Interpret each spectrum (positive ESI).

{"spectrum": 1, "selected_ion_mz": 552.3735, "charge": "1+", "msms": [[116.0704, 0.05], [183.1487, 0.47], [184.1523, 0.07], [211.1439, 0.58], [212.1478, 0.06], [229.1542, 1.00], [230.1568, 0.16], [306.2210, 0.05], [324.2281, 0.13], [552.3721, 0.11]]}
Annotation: C28H50N5O6+; most likely C28H49N5O6 as [M+H]+. No structure assigned. Confidence 0.95. Observed at 243 s.
Ranked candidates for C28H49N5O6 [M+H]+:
  CC(C)CC(N)C(=O)N1CCCC1C(=O)NC(CC(C)C)C(=O)N1CCCC1C(=O)NC(CC(C)C)C(=O)O (33%)
  CCC(C)C(N)C(=O)N1CCCC1C(=O)NC(C(=O)N1CCCC1C(=O)NC(C(=O)O)C(C)CC)C(C)CC (in silico) (10%)
  none of these (57%)

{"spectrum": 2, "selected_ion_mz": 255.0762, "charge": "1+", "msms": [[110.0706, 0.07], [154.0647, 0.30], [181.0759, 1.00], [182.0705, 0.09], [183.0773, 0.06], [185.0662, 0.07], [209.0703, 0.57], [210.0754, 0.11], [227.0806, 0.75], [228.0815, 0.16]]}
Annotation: C14H11N2O3+; most likely C14H10N2O3 as [M+H]+. No structure assigned. Confidence 0.94. Observed at 283 s.
Ranked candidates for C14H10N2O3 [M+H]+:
  9H-Pyrido(3,4-b)indole-3-carboxylic acid, 1-acetyl-, CC(=O)c1nc(C(=O)O)cc2c1[nH]c1ccccc12 (15%)
  O=C(O)c1cc2c([nH]c3ccccc32)c(C=CO)n1 (in silico) (10%)
  none of these (75%)

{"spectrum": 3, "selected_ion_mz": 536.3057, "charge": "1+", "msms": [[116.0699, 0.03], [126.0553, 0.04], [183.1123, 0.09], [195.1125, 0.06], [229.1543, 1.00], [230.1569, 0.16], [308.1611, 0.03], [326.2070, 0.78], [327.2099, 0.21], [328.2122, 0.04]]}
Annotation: C26H42N5O7+; most likely C26H41N5O7 as [M+H]+. No structure assigned. Likely class: Polypeptides. Confidence 1.00. Observed at 240 s.
Ranked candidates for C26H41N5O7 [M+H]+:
  CCC(C)C(NC(=O)C1CCCN1C(=O)C1CCCN1C(=O)C(NC(=O)C1CCC(=O)N1)C(C)C)C(=O)O (in silico) (10%)
  CC(C)CC(NC(=O)C1CCCN1C(=O)C1CCCN1C(=O)C(NC(=O)C1CCC(=O)N1)C(C)C)C(=O)O (in silico) (6%)
  none of these (84%)

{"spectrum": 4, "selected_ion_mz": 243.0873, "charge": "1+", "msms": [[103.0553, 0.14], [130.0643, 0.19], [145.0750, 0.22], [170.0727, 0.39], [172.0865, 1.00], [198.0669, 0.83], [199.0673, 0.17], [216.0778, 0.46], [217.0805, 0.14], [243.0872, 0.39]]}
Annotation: Tentative: lumichrome (C12H10N4O2, [M+H]+), Cc1cc2nc3[nH]c(=O)[nH]c(=O)c3nc2cc1C, or a close isomer. Class: Organoheterocyclic compounds > Pteridines and derivatives. Observed at 218 s.

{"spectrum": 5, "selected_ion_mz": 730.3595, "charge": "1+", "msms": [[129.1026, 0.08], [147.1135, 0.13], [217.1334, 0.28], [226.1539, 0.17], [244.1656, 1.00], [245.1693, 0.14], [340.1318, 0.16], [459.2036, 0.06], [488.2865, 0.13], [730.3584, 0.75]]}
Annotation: C35H52N7O8S+; most likely C35H51N7O8S as [M+H]+. No structure assigned. Confidence 0.95. Observed at 208 s.
Ranked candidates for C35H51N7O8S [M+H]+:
  CSCCC(NC(=O)C1CCC(=O)N1)C(=O)N1CCCC1C(=O)NC(Cc1ccccc1)C(=O)N1CCCC1C(=O)NC(CCCCN)C(=O)O (in silico) (23%)
  none of these (77%)

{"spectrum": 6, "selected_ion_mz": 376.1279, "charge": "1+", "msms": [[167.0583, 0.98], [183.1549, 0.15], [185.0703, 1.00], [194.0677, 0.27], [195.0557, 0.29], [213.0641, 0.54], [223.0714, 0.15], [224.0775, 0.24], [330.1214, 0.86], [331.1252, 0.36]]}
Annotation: C21H18N3O4+; most likely C21H17N3O4 as [M+H]+. No structure assigned. Confidence 0.95. Observed at 313 s.
Ranked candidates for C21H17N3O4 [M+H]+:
  O=C(NC(Cc1ccc(O)cc1)C(=O)O)c1cc2c(cn1)[nH]c1ccccc12 (17%)
  O=C(NC(Cc1ccc(O)cc1)C(=O)O)c1nccc2c1[nH]c1ccccc12 (in silico) (16%)
  none of these (67%)

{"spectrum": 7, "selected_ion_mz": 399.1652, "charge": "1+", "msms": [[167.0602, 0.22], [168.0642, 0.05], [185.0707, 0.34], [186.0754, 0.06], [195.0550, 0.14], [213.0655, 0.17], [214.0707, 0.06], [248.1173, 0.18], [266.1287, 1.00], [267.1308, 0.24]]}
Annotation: C20H23N4O5+; most likely C20H22N4O5 as [M+H]+. No structure assigned. Confidence 0.97. Observed at 298 s.
Ranked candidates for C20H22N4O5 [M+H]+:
  CC(C)C(NC(=O)c1cc2c(cn1)[nH]c1ccccc12)C(=O)NC(CO)C(=O)O (in silico) (20%)
  none of these (80%)

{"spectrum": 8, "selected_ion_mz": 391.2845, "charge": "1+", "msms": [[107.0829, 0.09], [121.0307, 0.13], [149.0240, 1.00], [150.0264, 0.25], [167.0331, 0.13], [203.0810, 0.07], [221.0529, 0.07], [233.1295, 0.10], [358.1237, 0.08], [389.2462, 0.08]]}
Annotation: Ion formula C24H39O4+; adduct and structure open. Likely class: Benzene and substituted derivatives. Confidence 0.99. Observed at 569 s.
Ranked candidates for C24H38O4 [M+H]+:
  CCCCCCC(C)OC(=O)c1ccccc1C(=O)OC(C)CCCCCC (5%)
  2-hexadecan-2-yloxycarbonylbenzoic acid, CCCCCCCCCCCCCCC(C)OC(=O)c1ccccc1C(=O)O (5%)
  none of these (90%)

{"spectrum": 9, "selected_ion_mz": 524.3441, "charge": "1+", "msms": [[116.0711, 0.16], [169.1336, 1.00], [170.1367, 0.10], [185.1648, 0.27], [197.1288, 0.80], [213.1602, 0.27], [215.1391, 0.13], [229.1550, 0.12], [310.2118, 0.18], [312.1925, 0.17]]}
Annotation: C26H46N5O6+; most likely C26H45N5O6 as [M+H]+. No structure assigned. Likely class: Polypeptides. Confidence 0.99. Observed at 205 s.
Ranked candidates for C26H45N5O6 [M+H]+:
  CC(C)CC(NC(=O)C(N)C(C)C)C(=O)N1CCCC1C(=O)NC(C(=O)N1CCCC1C(=O)O)C(C)C (45%)
  CCC(C)C(NC(=O)C(N)C(C)C)C(=O)N1CCCC1C(=O)NC(C(=O)N1CCCC1C(=O)O)C(C)C (in silico) (5%)
  none of these (50%)

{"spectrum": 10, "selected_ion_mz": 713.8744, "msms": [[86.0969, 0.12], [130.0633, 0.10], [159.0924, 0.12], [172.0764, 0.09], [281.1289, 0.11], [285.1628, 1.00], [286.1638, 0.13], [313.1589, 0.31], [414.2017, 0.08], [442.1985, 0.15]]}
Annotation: Unknown. Observed at 311 s.

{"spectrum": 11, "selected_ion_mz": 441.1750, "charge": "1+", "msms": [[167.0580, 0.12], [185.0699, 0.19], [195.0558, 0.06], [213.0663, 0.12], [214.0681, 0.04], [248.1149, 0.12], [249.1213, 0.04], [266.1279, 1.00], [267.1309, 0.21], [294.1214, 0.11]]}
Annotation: Fragment formulas: 266.1279 C16H16N3O+, 248.1149 C10H18NO6+, 213.0663 C12H9N2O2+, 195.0558 C12H7N2O+, 185.0699 C11H9N2O+. C22H25N4O6+; most likely C22H24N4O6 as [M+H]+. No structure assigned. Likely class: Carboxylic acids and derivatives. Confidence 0.97. Observed at 301 s.
Ranked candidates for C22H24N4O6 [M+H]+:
  CC(C)C(NC(=O)c1cc2c(cn1)[nH]c1ccccc12)C(=O)NC(CCC(=O)O)C(=O)O (in silico) (22%)
  none of these (78%)

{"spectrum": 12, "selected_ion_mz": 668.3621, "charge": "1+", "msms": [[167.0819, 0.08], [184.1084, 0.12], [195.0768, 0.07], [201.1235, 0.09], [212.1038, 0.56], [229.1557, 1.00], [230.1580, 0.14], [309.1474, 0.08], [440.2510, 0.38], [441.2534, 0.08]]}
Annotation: C30H50N7O10+; most likely C30H49N7O10 as [M+H]+. No structure assigned. Likely class: Peptidomimetics. Confidence 1.00. Observed at 202 s.

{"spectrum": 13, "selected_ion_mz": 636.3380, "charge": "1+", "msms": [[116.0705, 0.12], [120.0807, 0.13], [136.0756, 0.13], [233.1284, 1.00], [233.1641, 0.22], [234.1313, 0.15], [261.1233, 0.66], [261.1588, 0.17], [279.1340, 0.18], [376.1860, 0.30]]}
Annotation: C34H46N5O7+; most likely C34H45N5O7 as [M+H]+. No structure assigned. Confidence 1.00. Observed at 222 s.
Ranked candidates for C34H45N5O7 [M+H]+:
  CCC(C)C(NC(=O)C(N)Cc1ccccc1)C(=O)N1CCCC1C(=O)NC(Cc1ccc(O)cc1)C(=O)N1CCCC1C(=O)O (in silico) (7%)
  CC(C)CC(NC(=O)C(N)Cc1ccccc1)C(=O)N1CCCC1C(=O)NC(Cc1ccc(O)cc1)C(=O)N1CCCC1C(=O)O (in silico) (5%)
  none of these (88%)

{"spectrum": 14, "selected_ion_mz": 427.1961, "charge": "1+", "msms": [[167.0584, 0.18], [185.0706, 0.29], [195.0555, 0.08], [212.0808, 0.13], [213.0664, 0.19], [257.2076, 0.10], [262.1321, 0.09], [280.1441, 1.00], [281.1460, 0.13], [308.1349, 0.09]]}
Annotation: Main product ions: 280.1441 C17H18N3O+, 213.0664 C12H9N2O2+, 212.0808 C12H10N3O+, 185.0706 C11H9N2O+. C22H27N4O5+; most likely C22H26N4O5 as [M+H]+. No structure assigned. Likely class: Carboxylic acids and derivatives. Confidence 0.93. Observed at 323 s.
Ranked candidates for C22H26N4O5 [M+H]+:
  CC(C)CC(NC(=O)c1cc2c(cn1)[nH]c1ccccc12)C(=O)NC(C(=O)O)C(C)O (30%)
  CCC(C)C(NC(=O)c1cc2c(cn1)[nH]c1ccccc12)C(=O)NC(C(=O)O)C(C)O (29%)
  none of these (41%)

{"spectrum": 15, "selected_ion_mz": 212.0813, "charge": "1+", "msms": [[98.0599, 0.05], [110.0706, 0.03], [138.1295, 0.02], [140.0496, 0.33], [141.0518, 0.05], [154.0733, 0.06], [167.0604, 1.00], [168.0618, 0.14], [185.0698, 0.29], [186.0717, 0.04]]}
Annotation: C12H10N3O+; most likely C12H9N3O as [M+H]+. No structure assigned. Confidence 0.98. Observed at 272 s.
Ranked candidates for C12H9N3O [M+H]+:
  9H-Pyrido[3,4-b]indole-1-carboxamide, NC(=O)c1nccc2c1[nH]c1ccccc12 (45%)
  9H-pyrido[3,4-b]indole-3-carboxamide, NC(=O)c1cc2c(cn1)[nH]c1ccccc12 (14%)
  1H-indeno[1,2-b]pyrazine-2-carboxamide, NC(=O)c1cnc2c3ccccc3cc-2[nH]1 (4%)
  none of these (37%)

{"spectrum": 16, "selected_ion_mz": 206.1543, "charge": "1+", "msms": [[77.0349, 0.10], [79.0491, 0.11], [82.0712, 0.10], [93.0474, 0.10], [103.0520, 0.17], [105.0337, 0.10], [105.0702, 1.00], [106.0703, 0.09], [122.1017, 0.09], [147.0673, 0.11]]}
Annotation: Fragment formulas: 105.0702 C8H9+, 105.0337 C7H5O+. Ion formula C13H20NO+; adduct and structure open. Confidence 0.97. Observed at 321 s.

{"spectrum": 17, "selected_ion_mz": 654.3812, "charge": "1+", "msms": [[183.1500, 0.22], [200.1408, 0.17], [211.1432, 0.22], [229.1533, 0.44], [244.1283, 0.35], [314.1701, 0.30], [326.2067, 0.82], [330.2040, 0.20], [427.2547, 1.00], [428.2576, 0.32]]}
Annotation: Peaks explained: 229.1533 C11H21N2O3+, 211.1432 C11H19N2O2+, 183.1500 C10H19N2O+. C30H52N7O9+; most likely C30H51N7O9 as [M+H]+. No structure assigned. Likely class: Polypeptides. Confidence 0.95. Observed at 206 s.
Ranked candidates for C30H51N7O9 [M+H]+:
  CCC(C)C(NC(=O)C(N)CC(N)=O)C(=O)N1CCCC1C(=O)N1CCCC1C(=O)NC(CC(C)C)C(=O)NC(C(=O)O)C(C)O (18%)
  CC(C)CC(NC(=O)C1CCCN1C(=O)C1CCCN1C(=O)C(CC(C)C)NC(=O)C(N)CC(N)=O)C(=O)NC(C(=O)O)C(C)O (7%)
  CC(C)CC(N)C(=O)NC(CC(N)=O)C(=O)N1CCCC1C(=O)N1CCCC1C(=O)NC(CC(C)C)C(=O)NC(C(=O)O)C(C)O (in silico) (3%)
  none of these (72%)

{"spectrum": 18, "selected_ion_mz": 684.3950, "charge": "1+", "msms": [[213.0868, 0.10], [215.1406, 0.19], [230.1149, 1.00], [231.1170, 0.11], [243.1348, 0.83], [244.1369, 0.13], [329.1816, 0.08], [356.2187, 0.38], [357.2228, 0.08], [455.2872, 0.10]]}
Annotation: C31H54N7O10+; most likely C31H53N7O10 as [M+H]+. No structure assigned. Likely class: Carboxylic acids and derivatives. Confidence 0.93. Observed at 196 s.

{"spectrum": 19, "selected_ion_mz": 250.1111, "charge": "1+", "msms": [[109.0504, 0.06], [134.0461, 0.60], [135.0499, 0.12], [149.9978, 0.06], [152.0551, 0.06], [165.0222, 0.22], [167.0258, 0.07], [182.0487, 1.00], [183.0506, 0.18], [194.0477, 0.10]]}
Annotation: Assigned ions: 182.0487 C6H8N5S+, 165.0222 C6H5N4S+, 134.0461 C5H4N5+. C11H16N5S+; most likely C11H15N5S as [M+H]+. No structure assigned. Likely class: Imidazopyrimidines. Confidence 0.96. Observed at 274 s.
Ranked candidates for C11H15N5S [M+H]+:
  N-(3-methylbut-2-enyl)-2-methylsulfanyl-7H-purin-6-amine, CSc1nc(NCC=C(C)C)c2[nH]cnc2n1 (34%)
  none of these (66%)

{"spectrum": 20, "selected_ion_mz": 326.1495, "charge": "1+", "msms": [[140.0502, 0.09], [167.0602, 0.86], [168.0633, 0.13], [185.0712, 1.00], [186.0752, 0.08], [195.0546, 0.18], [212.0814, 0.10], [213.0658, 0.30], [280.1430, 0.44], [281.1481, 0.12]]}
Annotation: Peaks explained: 280.1430 C17H18N3O+, 185.0712 C11H9N2O+, 167.0602 C11H7N2+. C18H20N3O3+; most likely C18H19N3O3 as [M+H]+. No structure assigned. Confidence 0.98. Observed at 362 s.
Ranked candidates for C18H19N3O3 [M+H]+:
  CCC(C)C(NC(=O)c1cc2c(cn1)[nH]c1ccccc12)C(=O)O (12%)
  CCC(C)C(NC(=O)c1nccc2c1[nH]c1ccccc12)C(=O)O (in silico) (9%)
  CC(C)CC(NC(=O)c1cc2c(cn1)[nH]c1ccccc12)C(=O)O (5%)
  none of these (74%)

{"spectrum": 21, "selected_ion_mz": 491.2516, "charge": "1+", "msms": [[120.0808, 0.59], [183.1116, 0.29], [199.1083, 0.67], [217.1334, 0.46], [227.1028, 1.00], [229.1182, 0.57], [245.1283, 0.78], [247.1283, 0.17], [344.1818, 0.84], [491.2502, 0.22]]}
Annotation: C24H35N4O7+; most likely C24H34N4O7 as [M+H]+. No structure assigned. Likely class: Polypeptides. Confidence 0.98. Observed at 199 s.
Ranked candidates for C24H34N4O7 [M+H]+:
  CC(C)C(NC(=O)C(CCC(=O)O)NC(=O)C1CCCN1C(=O)C(N)Cc1ccccc1)C(=O)O (in silico) (23%)
  none of these (77%)

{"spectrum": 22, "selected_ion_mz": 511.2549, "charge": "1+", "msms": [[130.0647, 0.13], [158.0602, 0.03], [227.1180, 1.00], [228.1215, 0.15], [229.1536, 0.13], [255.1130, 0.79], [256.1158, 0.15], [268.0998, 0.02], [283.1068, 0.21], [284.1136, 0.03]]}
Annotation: Peaks explained: 255.1130 C15H15N2O2+, 229.1536 C11H21N2O3+, 227.1180 C14H15N2O+, 130.0647 C9H8N+. C27H35N4O6+; most likely C27H34N4O6 as [M+H]+. No structure assigned. Confidence 0.95. Observed at 266 s.

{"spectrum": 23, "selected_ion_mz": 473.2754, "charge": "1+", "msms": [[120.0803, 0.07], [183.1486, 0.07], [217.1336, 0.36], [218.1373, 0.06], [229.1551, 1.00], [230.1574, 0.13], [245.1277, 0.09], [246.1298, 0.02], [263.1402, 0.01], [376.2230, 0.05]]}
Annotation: C25H37N4O5+; most likely C25H36N4O5 as [M+H]+. No structure assigned. Likely class: Polypeptides. Confidence 1.00. Observed at 217 s.
Ranked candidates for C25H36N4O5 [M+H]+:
  CCC(C)C(NC(=O)C1CCCN1C(=O)C(Cc1ccccc1)NC(=O)C1CCCN1)C(=O)O (in silico) (19%)
  CC(C)CC(NC(=O)C1CCCN1C(=O)C(Cc1ccccc1)NC(=O)C1CCCN1)C(=O)O (in silico) (3%)
  none of these (78%)

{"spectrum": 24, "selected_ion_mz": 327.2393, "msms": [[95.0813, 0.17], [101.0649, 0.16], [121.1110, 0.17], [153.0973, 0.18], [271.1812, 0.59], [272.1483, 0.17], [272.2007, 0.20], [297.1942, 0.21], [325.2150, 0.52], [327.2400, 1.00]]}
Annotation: No annotation. Observed at 417 s.

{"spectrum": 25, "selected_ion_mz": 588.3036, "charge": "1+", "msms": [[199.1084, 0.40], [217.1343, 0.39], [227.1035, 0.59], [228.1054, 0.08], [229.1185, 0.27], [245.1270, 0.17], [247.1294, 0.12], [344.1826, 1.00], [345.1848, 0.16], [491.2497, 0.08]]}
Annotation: C29H42N5O8+; most likely C29H41N5O8 as [M+H]+. No structure assigned. Likely class: Polypeptides. Confidence 0.99. Observed at 209 s.
Ranked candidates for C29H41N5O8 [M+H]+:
  CC(C)C(NC(=O)C(CCC(=O)O)NC(=O)C1CCCN1C(=O)C(Cc1ccccc1)NC(=O)C1CCCN1)C(=O)O (in silico) (18%)
  CC(C)C(NC(=O)C(CCC(=O)O)NC(=O)C1CCCN1C(=O)C1CCCN1C(=O)C(N)Cc1ccccc1)C(=O)O (in silico) (3%)
  none of these (79%)

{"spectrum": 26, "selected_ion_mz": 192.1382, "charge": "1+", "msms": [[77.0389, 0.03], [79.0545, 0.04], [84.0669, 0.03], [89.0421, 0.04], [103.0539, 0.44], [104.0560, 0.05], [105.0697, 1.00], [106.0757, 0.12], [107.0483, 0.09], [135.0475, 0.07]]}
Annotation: Ion formula C12H18NO+; adduct and structure open. Confidence 1.00. Observed at 262 s.

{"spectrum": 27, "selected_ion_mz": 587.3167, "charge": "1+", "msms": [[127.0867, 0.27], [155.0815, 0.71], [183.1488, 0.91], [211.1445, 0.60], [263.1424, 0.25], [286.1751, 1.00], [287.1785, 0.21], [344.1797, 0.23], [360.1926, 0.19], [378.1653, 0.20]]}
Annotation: C29H43N6O7+; most likely C29H42N6O7 as [M+H]+. No structure assigned. Likely class: Polypeptides. Confidence 0.96. Observed at 216 s.
Ranked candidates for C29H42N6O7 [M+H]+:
  CC(C)CC(NC(=O)C1CCCN1C(=O)C(Cc1ccccc1)NC(=O)C1CCCN1C(=O)CN)C(=O)NCC(=O)O (in silico) (9%)
  CCC(C)C(NC(=O)C1CCCN1C(=O)C(Cc1ccccc1)NC(=O)C1CCCN1C(=O)CN)C(=O)NCC(=O)O (in silico) (3%)
  none of these (88%)

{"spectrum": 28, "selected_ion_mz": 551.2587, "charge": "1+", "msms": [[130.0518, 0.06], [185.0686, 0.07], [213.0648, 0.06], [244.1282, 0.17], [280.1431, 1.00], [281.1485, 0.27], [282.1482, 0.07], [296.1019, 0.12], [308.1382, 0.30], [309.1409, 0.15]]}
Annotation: C28H35N6O6+; most likely C28H34N6O6 as [M+H]+. No structure assigned. Likely class: Carboxylic acids and derivatives. Confidence 0.92. Observed at 310 s.

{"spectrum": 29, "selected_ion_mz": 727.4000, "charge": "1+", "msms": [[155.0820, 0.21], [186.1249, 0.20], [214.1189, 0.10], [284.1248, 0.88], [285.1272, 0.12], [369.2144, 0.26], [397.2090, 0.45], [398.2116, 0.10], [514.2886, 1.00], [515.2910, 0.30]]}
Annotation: C32H55N8O11+; most likely C32H54N8O11 as [M+H]+. No structure assigned. Likely class: Carboxylic acids and derivatives. Confidence 0.92. Observed at 193 s.
Ranked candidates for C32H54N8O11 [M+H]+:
  CCC(C)C(NC(=O)C(CCC(=O)O)NC(=O)CNC(=O)C1CCCN1C(=O)C(NC(=O)C(N)CC(N)=O)C(C)C)C(=O)NC(C(=O)O)C(C)C (in silico) (8%)
  CC(C)CC(NC(=O)C(CCC(=O)O)NC(=O)CNC(=O)C1CCCN1C(=O)C(NC(=O)C(N)CC(N)=O)C(C)C)C(=O)NC(C(=O)O)C(C)C (in silico) (3%)
  none of these (89%)

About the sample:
Source given for the study: environmental samples
MS platform: maXis
Preparation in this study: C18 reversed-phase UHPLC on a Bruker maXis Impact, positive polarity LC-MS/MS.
Material: bacterial isolate
Setting: cave
Study: Cave Bacteria Metabolic Profiling
